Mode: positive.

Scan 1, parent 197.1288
strong (>30%): 197.1280 [C10H17N2O2+ (precursor)]
medium (5-30%): 80.9482 152.0703 [C8H10NO2+]
weak (<5%): 57.0341 [C3H5O+] 74.9998 100.0243 174.0242 179.0816 179.1178 [C10H15N2O+] 179.9813
Which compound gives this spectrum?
The ion is C10H17N2O2+. Confidence 0.95. Retention time: 0.9 min.

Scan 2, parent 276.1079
strong (>30%): 138.0551 [C7H8NO2+]
medium (5-30%): 84.0449 [C4H6NO+] 96.0450 [C5H6NO+] 98.0605 [C5H8NO+] 126.0552 [C6H8NO2+] 144.0657 [C6H10NO3+] 168.0657 [C8H10NO3+] 258.1504
weak (<5%): 152.0709 [C8H10NO2+] 198.1127 [C10H16NO3+]
Identity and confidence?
The ion is C11H18NO7+. Class: Organooxygen compounds. Confidence 1.00. Retention time: 1.3 min.

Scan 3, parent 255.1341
strong (>30%): 255.1348 [C12H19N2O4+ (precursor)]
medium (5-30%): 95.0859 [C7H11+] 107.0861 [C8H11+] 124.0762 [C7H10NO+] 149.0967 [C10H13O+] 152.1068 [C9H14NO+] 168.1031 [C9H14NO2+] 208.9551 209.0950 237.1230
Best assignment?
The ion is C12H19N2O4+. Confidence 0.97. Retention time: 1.3 min.

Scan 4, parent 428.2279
strong (>30%): 74.0970 [C4H12N+]
medium (5-30%): 57.0704 [C4H9+] 278.1752 [C16H24NO3+] 338.1958 350.1951 410.2179 [C21H32NO7+] 428.2291 [C21H34NO8+ (precursor)]
weak (<5%): 95.0497 332.1157 393.1147
Identity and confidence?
Best ion formula, uncertain: C21H34NO8+. Confidence 0.61. Retention time: 3.0 min.

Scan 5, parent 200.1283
strong (>30%): 182.1177 [C10H16NO2+] 200.1276 [C10H18NO3+ (precursor)]
medium (5-30%): 74.0969 [C4H12N+] 98.0604 [C5H8NO+] 110.0966 [C7H12N+] 126.0549 [C6H8NO2+] 128.9509 140.0705 [C7H10NO2+] 158.0815 [C7H12NO3+] 182.0810
Which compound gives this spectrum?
The ion is C10H18NO3+. Confidence 0.96. Retention time: 1.6 min.

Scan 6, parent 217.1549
strong (>30%): 182.1177 [C10H16NO2+] 200.1282 [C10H18NO3+]
medium (5-30%): 62.0607 [C2H8NO+] 83.0861 [C6H11+] 110.0968 [C7H12N+] 111.0808 [C7H11O+] 138.0915 [C8H12NO+] 139.0755 [C8H11O2+] 156.1019 [C8H14NO2+] 217.1541 [C10H21N2O3+ (precursor)]
Which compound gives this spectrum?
Likely formula C10H20N2O3 ([M+H]+, ion C10H21N2O3+). Confidence 0.94. Retention time: 1.6 min.
Ranked candidates for C10H20N2O3 [M+H]+: N'-(2-hydroxyethyl)octanediamide, NC(=O)CCCCCCC(=O)NCCO (0.10); other (0.90)

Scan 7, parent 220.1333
strong (>30%): 220.1337 [C13H18NO2+ (precursor)]
weak (<5%): 86.8628 92.0943 144.1866 160.0763 [C10H10NO+] 174.0911 [C11H12NO+] 192.1017 [C11H14NO2+] 202.0252 202.0863 202.1239 [C13H16NO+]
Annotation?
The ion is C13H18NO2+. Confidence 0.96. Retention time: 1.6 min.
Ranked candidates for C13H17NO2 [M+H]+: 2-(2-ethoxy-3-methylindol-3-yl)ethanol, CCOC1=Nc2ccccc2C1(C)CCO (0.11); other (0.89)

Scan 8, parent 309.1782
strong (>30%): 309.1790 [C14H26N2NaO4+ (precursor)]
medium (5-30%): 161.0965 [C11H13O+] 175.0755 [C11H11O2+] 181.1314 [C8H18N2NaO+] 189.0913 [C12H13O2+] 203.1064 217.0852 245.1156 263.0921 291.1298
Best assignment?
Likely formula C14H26N2O4 ([M+Na]+, ion C14H26N2NaO4+). Class: Fatty Acyls. This ion alone may not settle the call. Confidence 0.93. Retention time: 3.2 min.

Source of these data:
Source given for the study: environmental samples
Mass spectrometer: Q Exactive HF
Preparation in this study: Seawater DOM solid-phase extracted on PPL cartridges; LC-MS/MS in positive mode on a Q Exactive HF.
Run details: material: seawater dissolved organic matter; method: LC-MS/MS positive mode, Q Exactive HF; extract: PPL solid-phase extraction; setting: incubation experiment E1
Study: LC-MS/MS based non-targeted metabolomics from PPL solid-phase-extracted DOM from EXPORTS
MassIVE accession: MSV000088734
